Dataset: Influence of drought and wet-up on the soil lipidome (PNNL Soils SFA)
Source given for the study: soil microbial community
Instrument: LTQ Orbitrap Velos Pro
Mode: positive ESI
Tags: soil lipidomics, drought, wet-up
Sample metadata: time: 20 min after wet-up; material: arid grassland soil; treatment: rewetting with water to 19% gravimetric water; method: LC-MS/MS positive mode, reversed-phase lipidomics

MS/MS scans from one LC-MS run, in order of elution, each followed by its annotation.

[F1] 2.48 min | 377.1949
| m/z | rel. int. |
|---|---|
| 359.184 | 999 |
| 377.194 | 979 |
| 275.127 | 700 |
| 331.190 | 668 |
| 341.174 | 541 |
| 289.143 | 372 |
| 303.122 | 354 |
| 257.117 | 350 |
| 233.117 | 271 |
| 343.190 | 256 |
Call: Peaks explained: 359.184 C21H27O5+, 341.174 C21H25O4+, 331.190 C20H27O4+, 275.127 C16H19O4+. C21H29O6+; most likely C21H28O6 as [M+H]+. No structure assigned. (p = 0.77)

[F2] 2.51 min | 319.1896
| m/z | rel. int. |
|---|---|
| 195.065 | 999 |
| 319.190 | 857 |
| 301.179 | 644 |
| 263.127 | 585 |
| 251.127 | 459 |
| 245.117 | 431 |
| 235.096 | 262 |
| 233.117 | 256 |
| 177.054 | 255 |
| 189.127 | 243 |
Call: Composition C19H27O4+; not identified further. (p = 1.00)

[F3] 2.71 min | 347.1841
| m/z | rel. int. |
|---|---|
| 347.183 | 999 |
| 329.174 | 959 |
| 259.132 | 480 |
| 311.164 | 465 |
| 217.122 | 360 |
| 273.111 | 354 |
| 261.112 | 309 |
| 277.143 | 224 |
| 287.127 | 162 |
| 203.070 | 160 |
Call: Composition C20H27O5+; not identified further. (p = 0.99)

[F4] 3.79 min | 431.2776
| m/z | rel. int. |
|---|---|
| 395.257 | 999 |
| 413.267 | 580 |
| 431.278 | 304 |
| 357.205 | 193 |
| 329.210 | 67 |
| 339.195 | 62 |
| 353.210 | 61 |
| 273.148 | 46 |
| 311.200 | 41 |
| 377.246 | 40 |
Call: Peaks explained: 413.267 C26H37O4+, 395.257 C26H35O3+, 377.246 C26H33O2+. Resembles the [M+H]+ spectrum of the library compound (CC1CC2OC3(OC2C(C)(C)O)C1C1(C)CCC24CC25CCC(O)C(C)(C)C5CC=C4C1(C)C3O, m/z 487.3418); the precursor differs by -C4H8. Likely C26H38O5, observed as [M+H]+. The scaffold is a hypothesis.

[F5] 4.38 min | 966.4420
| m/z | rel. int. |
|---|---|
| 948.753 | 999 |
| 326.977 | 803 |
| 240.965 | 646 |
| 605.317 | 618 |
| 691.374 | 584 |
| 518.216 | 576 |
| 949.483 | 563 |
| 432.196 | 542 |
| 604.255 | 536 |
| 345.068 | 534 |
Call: Unknown.

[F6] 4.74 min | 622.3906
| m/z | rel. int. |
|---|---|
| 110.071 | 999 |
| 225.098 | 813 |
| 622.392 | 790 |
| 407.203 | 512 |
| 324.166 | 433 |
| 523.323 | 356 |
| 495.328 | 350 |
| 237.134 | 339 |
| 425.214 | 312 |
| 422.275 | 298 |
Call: C30H52N7O7+; most likely C30H51N7O7 as [M+H]+. No structure assigned. (p = 0.92)

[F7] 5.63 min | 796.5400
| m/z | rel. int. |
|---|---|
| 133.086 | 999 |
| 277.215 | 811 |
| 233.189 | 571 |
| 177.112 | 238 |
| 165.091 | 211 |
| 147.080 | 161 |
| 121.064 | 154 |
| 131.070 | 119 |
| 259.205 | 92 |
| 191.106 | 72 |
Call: C40H78NO14+; most likely C40H74O14 as [M+NH4]+. No structure assigned. (p = 0.92).
Possible structures for C40H74O14 [M+NH4]+ (probability): 0.46 Triton X-100.13, CC(C)(C)CC(C)(C)c1ccc(OCCOCCOCCOCCOCCOCCOCCOCCOCCOCCOCCOCCOCCO)cc1; 0.13 CCCCCCCCc1ccc(OCCOCCOCCOCCOCCOCCOCCOCCOCCOCCOCCOCCOCCO)cc1; 0.41 none of these

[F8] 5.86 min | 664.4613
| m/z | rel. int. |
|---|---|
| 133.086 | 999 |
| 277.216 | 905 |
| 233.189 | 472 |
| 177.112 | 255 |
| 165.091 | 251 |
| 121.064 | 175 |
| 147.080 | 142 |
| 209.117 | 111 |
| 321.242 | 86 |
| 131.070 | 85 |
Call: C34H66NO11+; most likely C34H62O11 as [M+NH4]+. No structure assigned. (p = 0.97).
Possible structures for C34H62O11 [M+NH4]+ (probability): 0.47 Oxtoxynol-10, CC(C)(C)CC(C)(C)c1ccc(OCCOCCOCCOCCOCCOCCOCCOCCOCCOCCO)cc1; 0.09 CCCCCCCCc1ccc(OCCOCCOCCOCCOCCOCCOCCOCCOCCOCCO)cc1; 0.03 CCCCCC(C)(C)c1ccc(OCCOCCOCCOCCOCCOCCOCCOCCOCCOCCO)cc1; 0.41 none of these

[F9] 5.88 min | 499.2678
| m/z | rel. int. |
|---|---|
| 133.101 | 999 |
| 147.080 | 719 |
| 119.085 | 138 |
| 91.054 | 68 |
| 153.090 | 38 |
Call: Assigned ions: 147.080 C10H11O+, 133.101 C10H13+, 119.085 C9H11+. Ion formula probably C29H39O7+. (p = 0.63)

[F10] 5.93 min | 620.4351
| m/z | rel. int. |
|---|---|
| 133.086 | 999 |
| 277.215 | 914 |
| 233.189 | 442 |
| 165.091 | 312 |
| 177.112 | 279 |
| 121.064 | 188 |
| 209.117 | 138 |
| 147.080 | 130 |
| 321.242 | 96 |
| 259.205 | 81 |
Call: C32H62NO10+; most likely C32H58O10 as [M+NH4]+. No structure assigned. Likely class: Benzene and substituted derivatives. (p = 1.00).
Possible structures for C32H58O10 [M+NH4]+ (probability): 0.44 Igepal CA, CC(C)(C)CC(C)(C)c1ccc(OCCOCCOCCOCCOCCOCCOCCOCCOCCO)cc1; 0.14 CCCCCCCCc1ccc(OCCOCCOCCOCCOCCOCCOCCOCCOCCO)cc1; 0.42 none of these

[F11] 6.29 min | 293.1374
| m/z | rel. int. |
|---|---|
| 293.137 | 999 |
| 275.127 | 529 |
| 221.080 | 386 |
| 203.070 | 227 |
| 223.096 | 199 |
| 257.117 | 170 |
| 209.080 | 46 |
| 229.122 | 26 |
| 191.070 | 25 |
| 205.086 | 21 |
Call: Composition C16H21O5+; not identified further. (p = 1.00)

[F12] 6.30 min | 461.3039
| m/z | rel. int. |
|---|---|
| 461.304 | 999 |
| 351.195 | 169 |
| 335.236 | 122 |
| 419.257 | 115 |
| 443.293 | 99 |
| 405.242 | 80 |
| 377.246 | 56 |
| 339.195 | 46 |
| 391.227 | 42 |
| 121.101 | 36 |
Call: Precursor ion composition C31H41O3+; no structure assigned.

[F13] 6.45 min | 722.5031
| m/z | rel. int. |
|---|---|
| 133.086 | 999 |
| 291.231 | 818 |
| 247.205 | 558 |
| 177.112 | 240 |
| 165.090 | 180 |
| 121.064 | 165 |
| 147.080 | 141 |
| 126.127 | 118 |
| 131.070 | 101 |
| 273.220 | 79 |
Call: Composition C37H72NO12+; not identified further. (p = 0.99)

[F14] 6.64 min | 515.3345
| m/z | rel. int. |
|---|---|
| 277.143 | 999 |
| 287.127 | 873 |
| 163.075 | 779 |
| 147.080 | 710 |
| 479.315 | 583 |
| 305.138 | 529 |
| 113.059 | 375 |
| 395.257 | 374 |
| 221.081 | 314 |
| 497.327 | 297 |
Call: Peaks explained: 287.127 C17H19O4+, 277.143 C16H21O4+. Composition C31H47O6+; not identified further. (p = 1.00)

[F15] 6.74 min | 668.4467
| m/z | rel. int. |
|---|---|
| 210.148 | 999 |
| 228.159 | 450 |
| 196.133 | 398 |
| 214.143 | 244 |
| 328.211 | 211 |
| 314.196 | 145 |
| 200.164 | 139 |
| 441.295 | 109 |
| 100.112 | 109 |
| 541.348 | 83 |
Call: Composition C35H62N3O9+; not identified further. Likely class: Peptidomimetics. (p = 1.00)

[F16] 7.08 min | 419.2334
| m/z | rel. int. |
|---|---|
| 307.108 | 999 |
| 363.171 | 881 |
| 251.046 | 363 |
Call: Composition C24H36O4P+; not identified further. Likely class: Organic phosphoric acids and derivatives. May be an in-source fragment. (p = 0.99)

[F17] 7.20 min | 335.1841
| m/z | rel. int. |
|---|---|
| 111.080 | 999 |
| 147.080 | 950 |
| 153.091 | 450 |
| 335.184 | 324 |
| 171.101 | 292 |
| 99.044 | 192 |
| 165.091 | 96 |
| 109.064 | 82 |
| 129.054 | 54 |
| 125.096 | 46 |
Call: Ion formula probably C19H27O5+. (p = 0.52)

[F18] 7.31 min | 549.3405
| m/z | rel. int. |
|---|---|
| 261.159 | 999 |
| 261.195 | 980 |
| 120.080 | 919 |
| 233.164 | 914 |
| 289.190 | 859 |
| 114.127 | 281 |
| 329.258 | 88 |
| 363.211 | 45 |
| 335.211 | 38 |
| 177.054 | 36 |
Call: C32H45N4O4+; most likely C32H44N4O4 as [M+H]+. No structure assigned. Likely class: Carboxylic acids and derivatives. (p = 0.94)

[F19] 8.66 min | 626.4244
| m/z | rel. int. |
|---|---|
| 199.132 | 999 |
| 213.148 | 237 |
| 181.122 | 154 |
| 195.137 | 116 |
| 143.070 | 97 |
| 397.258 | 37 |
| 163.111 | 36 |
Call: Assigned ions: 213.148 C12H21O3+, 199.132 C11H19O3+, 181.122 C11H17O2+. C34H60NO9+; most likely C34H56O9 as [M+NH4]+. No structure assigned. Likely class: Macrolides and analogues. (p = 0.97).
Possible structures for C34H56O9 [M+NH4]+ (probability): 0.07 CCC1CC2CCC(O2)C(C)C(=O)OC(C(C)C)CC2CCC(O2)C(C)C(=O)OC(CC)CC2CCC(O2)C(C)C(=O)O1 (in silico); 0.03 CCC1CC2CCC(O2)C(CC)C(=O)OC(CC)CC2CCC(O2)C(C)C(=O)OC(CC)CC2CCC(O2)C(C)C(=O)O1 (in silico); 0.90 none of these

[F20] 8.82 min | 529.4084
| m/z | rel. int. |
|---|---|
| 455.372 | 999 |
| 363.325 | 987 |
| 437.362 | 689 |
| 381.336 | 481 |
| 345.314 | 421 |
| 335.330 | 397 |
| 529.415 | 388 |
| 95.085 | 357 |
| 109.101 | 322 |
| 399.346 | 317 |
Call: Main product ions: 455.372 C27H51O5+, 363.325 C24H43O2+. Ion formula probably C30H57O7+. (p = 0.56)

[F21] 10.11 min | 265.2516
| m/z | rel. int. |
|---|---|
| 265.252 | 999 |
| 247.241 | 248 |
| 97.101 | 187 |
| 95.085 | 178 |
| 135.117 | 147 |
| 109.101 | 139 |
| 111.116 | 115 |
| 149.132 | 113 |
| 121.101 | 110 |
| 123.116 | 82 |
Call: Composition C18H33O+; not identified further. Likely class: Fatty Acyls. (p = 1.00)

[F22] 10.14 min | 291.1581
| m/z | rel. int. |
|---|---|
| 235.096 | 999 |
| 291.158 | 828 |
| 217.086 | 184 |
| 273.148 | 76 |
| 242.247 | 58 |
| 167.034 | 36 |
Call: Main product ions: 235.096 C13H15O4+, 217.086 C13H13O3+. Composition C17H23O4+; not identified further. (p = 0.99)

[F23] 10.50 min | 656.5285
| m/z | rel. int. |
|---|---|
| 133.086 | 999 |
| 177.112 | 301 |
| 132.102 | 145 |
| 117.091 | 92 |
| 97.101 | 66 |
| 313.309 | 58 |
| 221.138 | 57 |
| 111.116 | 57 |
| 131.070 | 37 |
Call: Main product ions: 313.309 C20H41O2+, 117.091 C6H13O2+, 97.101 C7H13+. Composition C34H74NO10+; not identified further. Likely class: Organooxygen compounds. (p = 0.99)

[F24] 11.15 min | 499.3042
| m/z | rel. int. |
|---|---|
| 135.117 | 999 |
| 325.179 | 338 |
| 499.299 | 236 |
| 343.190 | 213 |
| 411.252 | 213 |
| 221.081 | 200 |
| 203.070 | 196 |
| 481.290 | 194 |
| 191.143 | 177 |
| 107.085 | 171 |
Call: Composition C30H43O6+; not identified further. (p = 0.97)

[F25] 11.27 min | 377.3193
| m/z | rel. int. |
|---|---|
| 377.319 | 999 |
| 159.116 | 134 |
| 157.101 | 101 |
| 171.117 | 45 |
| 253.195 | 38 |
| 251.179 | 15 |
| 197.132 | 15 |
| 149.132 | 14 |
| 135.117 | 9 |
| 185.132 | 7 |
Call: Ion formula probably C28H41+. (p = 0.75)

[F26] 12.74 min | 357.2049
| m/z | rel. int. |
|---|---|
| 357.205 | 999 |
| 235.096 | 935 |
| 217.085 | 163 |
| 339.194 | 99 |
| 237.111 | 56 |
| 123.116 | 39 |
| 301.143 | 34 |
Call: Composition C22H29O4+; not identified further. May be an in-source fragment. (p = 1.00)

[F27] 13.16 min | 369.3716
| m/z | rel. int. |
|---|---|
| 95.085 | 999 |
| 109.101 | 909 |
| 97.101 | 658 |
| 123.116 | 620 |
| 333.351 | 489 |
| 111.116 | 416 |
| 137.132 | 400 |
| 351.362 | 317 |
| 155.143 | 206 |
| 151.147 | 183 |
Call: C24H49O2+; most likely C24H48O2 as [M+H]+. No structure assigned. (p = 0.94)

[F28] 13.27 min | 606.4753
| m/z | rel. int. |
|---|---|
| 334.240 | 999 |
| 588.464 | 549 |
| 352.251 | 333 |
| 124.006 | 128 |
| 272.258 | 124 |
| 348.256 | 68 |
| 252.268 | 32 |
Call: Fragments: 588.464 C33H66NO5S+, 352.251 C17H38NO4S+, 348.256 C18H38NO3S+, 334.240 C17H36NO3S+, 272.258 C16H34NO2+, 124.006 C2H6NO3S+. Ion formula probably C33H68NO6S+. (p = 0.67)

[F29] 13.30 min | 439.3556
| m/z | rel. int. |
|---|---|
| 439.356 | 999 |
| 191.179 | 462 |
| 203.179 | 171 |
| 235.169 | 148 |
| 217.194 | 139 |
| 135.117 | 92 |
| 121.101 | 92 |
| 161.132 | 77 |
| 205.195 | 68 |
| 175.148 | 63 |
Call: Composition C30H47O2+; not identified further. Likely class: Prenol lipids. (p = 1.00)

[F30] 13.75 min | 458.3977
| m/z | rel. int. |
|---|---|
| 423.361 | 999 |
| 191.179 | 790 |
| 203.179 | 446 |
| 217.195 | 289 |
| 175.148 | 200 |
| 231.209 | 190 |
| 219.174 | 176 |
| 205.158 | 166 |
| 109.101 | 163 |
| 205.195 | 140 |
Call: Fragments: 423.361 C30H47O+, 191.179 C14H23+. C30H52NO2+; most likely C30H48O2 as [M+NH4]+. No structure assigned. Likely class: Prenol lipids. (p = 0.98)
